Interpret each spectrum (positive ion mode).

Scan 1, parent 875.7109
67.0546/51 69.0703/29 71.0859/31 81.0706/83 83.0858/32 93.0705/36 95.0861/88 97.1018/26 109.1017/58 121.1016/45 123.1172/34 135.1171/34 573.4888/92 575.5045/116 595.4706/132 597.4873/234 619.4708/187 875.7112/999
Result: C55H96NaO6+; most likely C55H96O6 as [M+Na]+. No structure assigned. Likely class: Glycerolipids. Retention time: 19.0 min. Collision energy 27.5.
Peak formulas, by exact mass: 875.7112 C55H96NaO6+ (precursor); 619.4708 C39H64NaO4+; 597.4873 C37H66NaO4+; 595.4706 C37H64NaO4+; 109.1017 C8H13+; 97.1018 C7H13+; 95.0861 C7H11+; 93.0705 C7H9+; 83.0858 C6H11+; 81.0706 C6H9+; 71.0859 C5H11+; 69.0703 C5H9+; 67.0546 C5H7+

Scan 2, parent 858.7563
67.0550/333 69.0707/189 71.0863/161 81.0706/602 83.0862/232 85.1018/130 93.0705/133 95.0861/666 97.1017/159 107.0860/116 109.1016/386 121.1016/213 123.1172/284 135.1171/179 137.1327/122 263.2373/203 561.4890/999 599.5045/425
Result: Level 3: TG 51:4 | C54H96O6 | [M+NH4]+. Sum composition; the individual chains are not resolved. Retention time: 19.2 min. Collision energy 27.5.
Peak formulas, by exact mass: 599.5045 C39H67O4+; 561.4890 C36H65O4+; 263.2373 C18H31O+; 109.1016 C8H13+; 107.0860 C8H11+; 97.1017 C7H13+; 95.0861 C7H11+; 93.0705 C7H9+; 85.1018 C6H13+; 83.0862 C6H11+; 81.0706 C6H9+; 71.0863 C5H11+; 69.0707 C5H9+; 67.0550 C5H7+

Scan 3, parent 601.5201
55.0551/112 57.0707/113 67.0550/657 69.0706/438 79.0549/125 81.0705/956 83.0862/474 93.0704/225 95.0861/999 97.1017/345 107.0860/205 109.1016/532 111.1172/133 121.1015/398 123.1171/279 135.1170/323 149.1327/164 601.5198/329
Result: The ion is C39H69O4+. Likely class: Glycerolipids. Retention time: 19.6 min. Collision energy 27.5.
Peak formulas, by exact mass: 601.5198 C39H69O4+ (precursor); 111.1172 C8H15+; 109.1016 C8H13+; 107.0860 C8H11+; 97.1017 C7H13+; 95.0861 C7H11+; 93.0704 C7H9+; 83.0862 C6H11+; 81.0705 C6H9+; 79.0549 C6H7+; 69.0706 C5H9+; 67.0550 C5H7+; 57.0707 C4H9+; 55.0551 C4H7+

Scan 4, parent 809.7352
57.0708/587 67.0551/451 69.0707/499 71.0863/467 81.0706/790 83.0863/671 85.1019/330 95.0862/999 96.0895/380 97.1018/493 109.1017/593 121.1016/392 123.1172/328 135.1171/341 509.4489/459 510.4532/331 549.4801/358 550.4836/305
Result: The ion is C49H97N2O6+. This ion alone may not settle the call. Retention time: 19.0 min. Collision energy 27.5.
Peak formulas, by exact mass: 510.4532 C31H60NO4+; 109.1017 C8H13+; 97.1018 C7H13+; 95.0862 C7H11+; 85.1019 C6H13+; 83.0863 C6H11+; 81.0706 C6H9+; 71.0863 C5H11+; 69.0707 C5H9+; 67.0551 C5H7+; 57.0708 C4H9+

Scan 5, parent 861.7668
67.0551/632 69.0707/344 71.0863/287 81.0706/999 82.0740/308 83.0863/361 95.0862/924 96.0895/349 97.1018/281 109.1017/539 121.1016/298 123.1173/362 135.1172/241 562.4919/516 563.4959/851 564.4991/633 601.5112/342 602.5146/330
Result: The ion is C53H101N2O6+. This ion alone may not settle the call. Retention time: 19.1 min. Collision energy 27.5.
Peak formulas, by exact mass: 601.5112 C38H67NO4+•; 109.1017 C8H13+; 97.1018 C7H13+; 95.0862 C7H11+; 83.0863 C6H11+; 81.0706 C6H9+; 71.0863 C5H11+; 69.0707 C5H9+; 67.0551 C5H7+

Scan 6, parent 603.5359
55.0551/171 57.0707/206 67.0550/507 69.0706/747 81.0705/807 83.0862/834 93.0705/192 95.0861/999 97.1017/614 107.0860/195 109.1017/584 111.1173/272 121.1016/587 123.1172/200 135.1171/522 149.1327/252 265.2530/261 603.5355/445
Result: The ion is C39H71O4+. Likely class: Glycerolipids. Retention time: 19.4 min. Collision energy 27.5.
Peak formulas, by exact mass: 603.5355 C39H71O4+ (precursor); 265.2530 C18H33O+; 111.1173 C8H15+; 109.1017 C8H13+; 107.0860 C8H11+; 97.1017 C7H13+; 95.0861 C7H11+; 93.0705 C7H9+; 83.0862 C6H11+; 81.0705 C6H9+; 69.0706 C5H9+; 67.0550 C5H7+; 57.0707 C4H9+; 55.0551 C4H7+

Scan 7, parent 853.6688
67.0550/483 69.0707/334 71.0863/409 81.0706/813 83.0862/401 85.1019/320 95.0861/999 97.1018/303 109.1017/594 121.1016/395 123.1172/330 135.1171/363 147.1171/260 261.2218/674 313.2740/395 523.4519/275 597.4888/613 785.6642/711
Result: Tentative composition C52H94KO6+. Retention time: 19.1 min. Collision energy 27.5.
Peak formulas, by exact mass: 261.2218 C18H29O+; 147.1171 C11H15+; 109.1017 C8H13+; 97.1018 C7H13+; 95.0861 C7H11+; 85.1019 C6H13+; 83.0862 C6H11+; 81.0706 C6H9+; 71.0863 C5H11+; 69.0707 C5H9+; 67.0550 C5H7+

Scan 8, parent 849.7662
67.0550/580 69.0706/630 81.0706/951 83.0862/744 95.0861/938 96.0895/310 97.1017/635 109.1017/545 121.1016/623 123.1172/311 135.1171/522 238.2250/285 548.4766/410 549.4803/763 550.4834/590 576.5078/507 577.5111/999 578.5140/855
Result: The ion is C52H101N2O6+. This ion alone may not settle the call. Retention time: 19.2 min. Collision energy 27.5.
Peak formulas, by exact mass: 577.5111 C36H67NO4+•; 109.1017 C8H13+; 97.1017 C7H13+; 95.0861 C7H11+; 83.0862 C6H11+; 81.0706 C6H9+; 69.0706 C5H9+; 67.0550 C5H7+

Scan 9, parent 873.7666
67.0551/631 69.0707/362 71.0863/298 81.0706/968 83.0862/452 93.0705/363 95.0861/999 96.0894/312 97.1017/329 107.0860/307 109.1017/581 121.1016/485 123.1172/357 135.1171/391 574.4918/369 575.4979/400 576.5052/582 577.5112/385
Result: The ion is C54H101N2O6+. This ion alone may not settle the call. Retention time: 19.0 min. Collision energy 27.5.
Peak formulas, by exact mass: 577.5112 C36H67NO4+•; 109.1017 C8H13+; 107.0860 C8H11+; 97.1017 C7H13+; 95.0861 C7H11+; 93.0705 C7H9+; 83.0862 C6H11+; 81.0706 C6H9+; 71.0863 C5H11+; 69.0707 C5H9+; 67.0551 C5H7+

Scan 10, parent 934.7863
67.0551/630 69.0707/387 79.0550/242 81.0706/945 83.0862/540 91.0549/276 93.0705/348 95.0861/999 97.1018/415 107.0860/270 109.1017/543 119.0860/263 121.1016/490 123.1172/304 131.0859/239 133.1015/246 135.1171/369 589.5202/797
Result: triacylglycerol; TG 57:8; C60H100O6; [M+NH4]+. Sum composition; the individual chains are not resolved. Retention time: 19.2 min. Collision energy 27.5.
Peak formulas, by exact mass: 589.5202 C38H69O4+; 133.1015 C10H13+; 131.0859 C10H11+; 119.0860 C9H11+; 109.1017 C8H13+; 107.0860 C8H11+; 97.1018 C7H13+; 95.0861 C7H11+; 93.0705 C7H9+; 91.0549 C7H7+; 83.0862 C6H11+; 81.0706 C6H9+; 79.0550 C6H7+; 69.0707 C5H9+; 67.0551 C5H7+

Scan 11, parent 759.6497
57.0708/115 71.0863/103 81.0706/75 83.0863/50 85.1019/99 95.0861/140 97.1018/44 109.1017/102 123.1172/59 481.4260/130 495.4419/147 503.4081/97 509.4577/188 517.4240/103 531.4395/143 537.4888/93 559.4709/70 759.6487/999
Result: Tentative composition C46H88NaO6+. Retention time: 19.1 min. Collision energy 27.5.
Peak formulas, by exact mass: 759.6487 C46H88NaO6+ (precursor); 559.4709 C34H64NaO4+; 531.4395 C32H60NaO4+; 517.4240 C31H58NaO4+; 503.4081 C30H56NaO4+; 109.1017 C8H13+; 97.1018 C7H13+; 95.0861 C7H11+; 85.1019 C6H13+; 83.0863 C6H11+; 81.0706 C6H9+; 71.0863 C5H11+; 57.0708 C4H9+

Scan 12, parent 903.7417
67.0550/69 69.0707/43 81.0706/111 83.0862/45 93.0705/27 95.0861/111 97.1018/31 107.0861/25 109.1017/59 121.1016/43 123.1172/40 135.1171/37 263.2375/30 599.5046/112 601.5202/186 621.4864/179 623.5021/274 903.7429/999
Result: C57H100NaO6+; most likely C57H100O6 as [M+Na]+. No structure assigned. Likely class: Glycerolipids. Retention time: 19.6 min. Collision energy 27.5.
Peak formulas, by exact mass: 903.7429 C57H100NaO6+ (precursor); 623.5021 C39H68NaO4+; 621.4864 C39H66NaO4+; 263.2375 C18H31O+; 109.1017 C8H13+; 107.0861 C8H11+; 97.1018 C7H13+; 95.0861 C7H11+; 93.0705 C7H9+; 83.0862 C6H11+; 81.0706 C6H9+; 69.0707 C5H9+; 67.0550 C5H7+

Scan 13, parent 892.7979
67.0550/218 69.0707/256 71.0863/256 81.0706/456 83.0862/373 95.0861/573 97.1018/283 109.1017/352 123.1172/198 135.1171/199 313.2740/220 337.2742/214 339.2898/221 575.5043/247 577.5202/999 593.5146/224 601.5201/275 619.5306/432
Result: Tentative composition C55H106NO7+. Retention time: 19.2 min. Collision energy 27.5.
Peak formulas, by exact mass: 619.5306 C39H71O5+; 577.5202 C37H69O4+; 575.5043 C37H67O4+; 337.2742 C21H37O3+; 109.1017 C8H13+; 97.1018 C7H13+; 95.0861 C7H11+; 83.0862 C6H11+; 81.0706 C6H9+; 71.0863 C5H11+; 69.0707 C5H9+; 67.0550 C5H7+

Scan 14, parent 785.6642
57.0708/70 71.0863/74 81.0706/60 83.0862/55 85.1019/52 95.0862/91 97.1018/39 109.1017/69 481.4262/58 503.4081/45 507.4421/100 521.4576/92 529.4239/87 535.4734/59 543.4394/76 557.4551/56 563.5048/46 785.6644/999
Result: Tentative composition C48H90NaO6+. Retention time: 19.1 min. Collision energy 27.5.
Peak formulas, by exact mass: 785.6644 C48H90NaO6+ (precursor); 557.4551 C34H62NaO4+; 543.4394 C33H60NaO4+; 529.4239 C32H58NaO4+; 503.4081 C30H56NaO4+; 109.1017 C8H13+; 97.1018 C7H13+; 95.0862 C7H11+; 85.1019 C6H13+; 83.0862 C6H11+; 81.0706 C6H9+; 71.0863 C5H11+; 57.0708 C4H9+

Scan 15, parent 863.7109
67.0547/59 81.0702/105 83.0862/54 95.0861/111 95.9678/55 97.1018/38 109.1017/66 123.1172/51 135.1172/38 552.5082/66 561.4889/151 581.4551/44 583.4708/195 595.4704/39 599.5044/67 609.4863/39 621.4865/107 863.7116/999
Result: C54H96NaO6+; most likely C54H96O6 as [M+Na]+. No structure assigned. Likely class: Glycerolipids. Retention time: 19.1 min. Collision energy 27.5.
Peak formulas, by exact mass: 863.7116 C54H96NaO6+ (precursor); 621.4865 C39H66NaO4+; 609.4863 C38H66NaO4+; 583.4708 C36H64NaO4+; 581.4551 C36H62NaO4+; 109.1017 C8H13+; 97.1018 C7H13+; 95.0861 C7H11+; 83.0862 C6H11+; 81.0702 C6H9+; 67.0547 C5H7+

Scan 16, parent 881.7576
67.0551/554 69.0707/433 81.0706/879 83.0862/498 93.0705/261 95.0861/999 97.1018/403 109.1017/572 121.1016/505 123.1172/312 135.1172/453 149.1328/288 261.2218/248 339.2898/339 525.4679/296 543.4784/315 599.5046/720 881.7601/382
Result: Formula only (level 4): C57H100O6, [M+H]+. Retention time: 19.6 min. Collision energy 27.5.
Peak formulas, by exact mass: 881.7601 C57H101O6+ (precursor); 599.5046 C39H67O4+; 543.4784 C36H63O3+; 525.4679 C36H61O2+; 261.2218 C18H29O+; 109.1017 C8H13+; 97.1018 C7H13+; 95.0861 C7H11+; 93.0705 C7H9+; 83.0862 C6H11+; 81.0706 C6H9+; 69.0707 C5H9+; 67.0551 C5H7+

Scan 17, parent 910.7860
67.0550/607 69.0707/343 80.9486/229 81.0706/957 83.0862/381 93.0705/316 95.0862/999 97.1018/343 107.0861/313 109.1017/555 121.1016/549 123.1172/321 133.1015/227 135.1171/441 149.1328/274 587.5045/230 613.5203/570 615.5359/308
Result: Lipid: TG 55:6 (C58H100O6, [M+NH4]+). Retention time: 19.3 min. Collision energy 27.5.
Peak formulas, by exact mass: 615.5359 C40H71O4+; 613.5203 C40H69O4+; 587.5045 C38H67O4+; 133.1015 C10H13+; 109.1017 C8H13+; 107.0861 C8H11+; 97.1018 C7H13+; 95.0862 C7H11+; 93.0705 C7H9+; 83.0862 C6H11+; 81.0706 C6H9+; 69.0707 C5H9+; 67.0550 C5H7+

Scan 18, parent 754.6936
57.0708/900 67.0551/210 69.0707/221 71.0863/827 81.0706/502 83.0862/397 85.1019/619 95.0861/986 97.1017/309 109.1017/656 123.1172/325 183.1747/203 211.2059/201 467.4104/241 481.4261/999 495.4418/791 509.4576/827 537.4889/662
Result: Level 3: TG 43:0 | C46H88O6 | [M+NH4]+. Only the total of carbons and double bonds is known. Retention time: 19.2 min. Collision energy 27.5.
Peak formulas, by exact mass: 537.4889 C34H65O4+; 509.4576 C32H61O4+; 495.4418 C31H59O4+; 481.4261 C30H57O4+; 467.4104 C29H55O4+; 211.2059 C14H27O+; 183.1747 C12H23O+; 109.1017 C8H13+; 97.1017 C7H13+; 95.0861 C7H11+; 85.1019 C6H13+; 83.0862 C6H11+; 81.0706 C6H9+; 71.0863 C5H11+; 69.0707 C5H9+; 67.0551 C5H7+; 57.0708 C4H9+

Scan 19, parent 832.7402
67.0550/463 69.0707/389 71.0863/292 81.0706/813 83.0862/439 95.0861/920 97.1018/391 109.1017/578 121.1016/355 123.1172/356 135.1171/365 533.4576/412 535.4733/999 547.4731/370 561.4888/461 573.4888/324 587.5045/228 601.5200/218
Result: Lipid: TG 49:3 (C52H94O6, [M+NH4]+). Sum composition; the individual chains are not resolved. Retention time: 19.0 min. Collision energy 27.5.
Peak formulas, by exact mass: 601.5200 C39H69O4+; 587.5045 C38H67O4+; 573.4888 C37H65O4+; 561.4888 C36H65O4+; 547.4731 C35H63O4+; 535.4733 C34H63O4+; 533.4576 C34H61O4+; 109.1017 C8H13+; 97.1018 C7H13+; 95.0861 C7H11+; 83.0862 C6H11+; 81.0706 C6H9+; 71.0863 C5H11+; 69.0707 C5H9+; 67.0550 C5H7+

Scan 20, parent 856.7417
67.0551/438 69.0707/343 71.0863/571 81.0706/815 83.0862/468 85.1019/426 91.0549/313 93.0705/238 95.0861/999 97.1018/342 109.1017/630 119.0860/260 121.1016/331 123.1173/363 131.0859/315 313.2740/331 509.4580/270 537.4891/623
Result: triacylglycerol; TG 51:5; C54H94O6; [M+NH4]+. Sum composition; the individual chains are not resolved. Retention time: 19.2 min. Collision energy 27.5.
Peak formulas, by exact mass: 537.4891 C34H65O4+; 509.4580 C32H61O4+; 131.0859 C10H11+; 119.0860 C9H11+; 109.1017 C8H13+; 97.1018 C7H13+; 95.0861 C7H11+; 93.0705 C7H9+; 91.0549 C7H7+; 85.1019 C6H13+; 83.0862 C6H11+; 81.0706 C6H9+; 71.0863 C5H11+; 69.0707 C5H9+; 67.0551 C5H7+

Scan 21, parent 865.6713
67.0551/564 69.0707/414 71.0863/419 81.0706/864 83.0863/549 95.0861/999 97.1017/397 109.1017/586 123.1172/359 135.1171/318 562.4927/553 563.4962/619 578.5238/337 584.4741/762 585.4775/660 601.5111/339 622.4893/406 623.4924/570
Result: Tentative composition C53H94KO6+. Retention time: 19.1 min. Collision energy 27.5.
Peak formulas, by exact mass: 584.4741 C40H65K+•; 578.5238 C39H71K+•; 563.4962 C38H68K+; 109.1017 C8H13+; 97.1017 C7H13+; 95.0861 C7H11+; 83.0863 C6H11+; 81.0706 C6H9+; 71.0863 C5H11+; 69.0707 C5H9+; 67.0551 C5H7+

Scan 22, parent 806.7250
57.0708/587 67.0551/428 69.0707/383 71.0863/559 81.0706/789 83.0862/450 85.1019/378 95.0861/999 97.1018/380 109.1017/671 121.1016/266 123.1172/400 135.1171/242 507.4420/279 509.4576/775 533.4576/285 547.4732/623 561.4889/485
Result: Lipid: TG 47:2 (C50H92O6, [M+NH4]+). Only the total of carbons and double bonds is known. Retention time: 19.1 min. Collision energy 27.5.
Peak formulas, by exact mass: 561.4889 C36H65O4+; 547.4732 C35H63O4+; 533.4576 C34H61O4+; 509.4576 C32H61O4+; 507.4420 C32H59O4+; 109.1017 C8H13+; 97.1018 C7H13+; 95.0861 C7H11+; 85.1019 C6H13+; 83.0862 C6H11+; 81.0706 C6H9+; 71.0863 C5H11+; 69.0707 C5H9+; 67.0551 C5H7+; 57.0708 C4H9+

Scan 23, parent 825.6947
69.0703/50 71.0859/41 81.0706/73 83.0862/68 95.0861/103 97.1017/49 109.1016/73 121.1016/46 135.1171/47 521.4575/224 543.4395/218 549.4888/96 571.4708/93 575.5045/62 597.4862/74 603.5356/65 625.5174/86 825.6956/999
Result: C51H94NaO6+; most likely C51H94O6 as [M+Na]+. No structure assigned. Likely class: Glycerolipids. Retention time: 19.4 min. Collision energy 27.5.
Peak formulas, by exact mass: 825.6956 C51H94NaO6+ (precursor); 625.5174 C39H70NaO4+; 597.4862 C37H66NaO4+; 571.4708 C35H64NaO4+; 543.4395 C33H60NaO4+; 109.1016 C8H13+; 97.1017 C7H13+; 95.0861 C7H11+; 83.0862 C6H11+; 81.0706 C6H9+; 71.0859 C5H11+; 69.0703 C5H9+

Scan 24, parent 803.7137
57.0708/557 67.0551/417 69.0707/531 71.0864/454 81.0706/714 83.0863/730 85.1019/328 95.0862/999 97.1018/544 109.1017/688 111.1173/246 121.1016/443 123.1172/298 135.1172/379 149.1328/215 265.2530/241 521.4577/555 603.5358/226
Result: C51H95O6+; most likely C51H94O6 as [M+H]+. No structure assigned. Likely class: Glycerolipids. Retention time: 19.4 min. Collision energy 27.5.
Peak formulas, by exact mass: 603.5358 C39H71O4+; 521.4577 C33H61O4+; 265.2530 C18H33O+; 111.1173 C8H15+; 109.1017 C8H13+; 97.1018 C7H13+; 95.0862 C7H11+; 85.1019 C6H13+; 83.0863 C6H11+; 81.0706 C6H9+; 71.0864 C5H11+; 69.0707 C5H9+; 67.0551 C5H7+; 57.0708 C4H9+

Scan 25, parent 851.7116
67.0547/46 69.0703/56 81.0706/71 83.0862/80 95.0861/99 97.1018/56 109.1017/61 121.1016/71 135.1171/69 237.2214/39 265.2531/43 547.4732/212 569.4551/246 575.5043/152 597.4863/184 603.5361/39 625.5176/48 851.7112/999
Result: C53H96NaO6+; most likely C53H96O6 as [M+Na]+. No structure assigned. Likely class: Glycerolipids. Retention time: 19.4 min. Collision energy 27.5.
Peak formulas, by exact mass: 851.7112 C53H96NaO6+ (precursor); 625.5176 C39H70NaO4+; 597.4863 C37H66NaO4+; 569.4551 C35H62NaO4+; 265.2531 C18H33O+; 109.1017 C8H13+; 97.1018 C7H13+; 95.0861 C7H11+; 83.0862 C6H11+; 81.0706 C6H9+; 69.0703 C5H9+; 67.0547 C5H7+

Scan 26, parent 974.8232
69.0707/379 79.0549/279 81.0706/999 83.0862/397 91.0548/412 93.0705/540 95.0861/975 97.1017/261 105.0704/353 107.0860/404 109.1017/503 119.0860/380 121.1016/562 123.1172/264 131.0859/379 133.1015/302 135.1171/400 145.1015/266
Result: Tentative composition C63H108NO6+. Retention time: 19.4 min. Collision energy 27.5.
Peak formulas, by exact mass: 145.1015 C11H13+; 133.1015 C10H13+; 131.0859 C10H11+; 119.0860 C9H11+; 109.1017 C8H13+; 107.0860 C8H11+; 105.0704 C8H9+; 97.1017 C7H13+; 95.0861 C7H11+; 93.0705 C7H9+; 91.0548 C7H7+; 83.0862 C6H11+; 81.0706 C6H9+; 79.0549 C6H7+; 69.0707 C5H9+

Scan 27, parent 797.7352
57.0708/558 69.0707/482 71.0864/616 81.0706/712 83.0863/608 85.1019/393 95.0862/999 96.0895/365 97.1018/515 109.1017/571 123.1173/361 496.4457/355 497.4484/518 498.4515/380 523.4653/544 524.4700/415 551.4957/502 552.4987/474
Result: The ion is C48H97N2O6+. This ion alone may not settle the call. Retention time: 19.3 min. Collision energy 27.5.
Peak formulas, by exact mass: 524.4700 C32H62NO4+; 109.1017 C8H13+; 97.1018 C7H13+; 95.0862 C7H11+; 85.1019 C6H13+; 83.0863 C6H11+; 81.0706 C6H9+; 71.0864 C5H11+; 69.0707 C5H9+; 57.0708 C4H9+

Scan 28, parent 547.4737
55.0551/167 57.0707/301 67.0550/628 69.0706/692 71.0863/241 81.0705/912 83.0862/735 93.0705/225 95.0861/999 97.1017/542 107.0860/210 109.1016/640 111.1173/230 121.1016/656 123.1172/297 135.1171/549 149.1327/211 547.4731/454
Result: The ion is C35H63O4+. Likely class: Glycerolipids. Retention time: 19.5 min. Collision energy 27.5.
Peak formulas, by exact mass: 547.4731 C35H63O4+ (precursor); 111.1173 C8H15+; 109.1016 C8H13+; 107.0860 C8H11+; 97.1017 C7H13+; 95.0861 C7H11+; 93.0705 C7H9+; 83.0862 C6H11+; 81.0705 C6H9+; 71.0863 C5H11+; 69.0706 C5H9+; 67.0550 C5H7+; 57.0707 C4H9+; 55.0551 C4H7+

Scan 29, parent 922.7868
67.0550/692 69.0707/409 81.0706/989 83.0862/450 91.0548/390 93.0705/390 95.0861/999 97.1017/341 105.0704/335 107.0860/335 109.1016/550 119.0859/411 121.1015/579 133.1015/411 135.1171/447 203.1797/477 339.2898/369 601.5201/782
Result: [M+NH4]+ of TG 56:7, C59H100O6 (rule-based lipid annotation). Only the total of carbons and double bonds is known. Retention time: 19.2 min. Collision energy 27.5.
Peak formulas, by exact mass: 601.5201 C39H69O4+; 203.1797 C15H23+; 133.1015 C10H13+; 119.0859 C9H11+; 109.1016 C8H13+; 107.0860 C8H11+; 105.0704 C8H9+; 97.1017 C7H13+; 95.0861 C7H11+; 93.0705 C7H9+; 91.0548 C7H7+; 83.0862 C6H11+; 81.0706 C6H9+; 69.0707 C5H9+; 67.0550 C5H7+

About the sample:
Organism: Homo sapiens
Mass spectrometer: Thermo Q Exactive Orbitrap
Material: adipose tissue
Clinical group: healthy
Extract: hexane phase (neutral lipids)
Run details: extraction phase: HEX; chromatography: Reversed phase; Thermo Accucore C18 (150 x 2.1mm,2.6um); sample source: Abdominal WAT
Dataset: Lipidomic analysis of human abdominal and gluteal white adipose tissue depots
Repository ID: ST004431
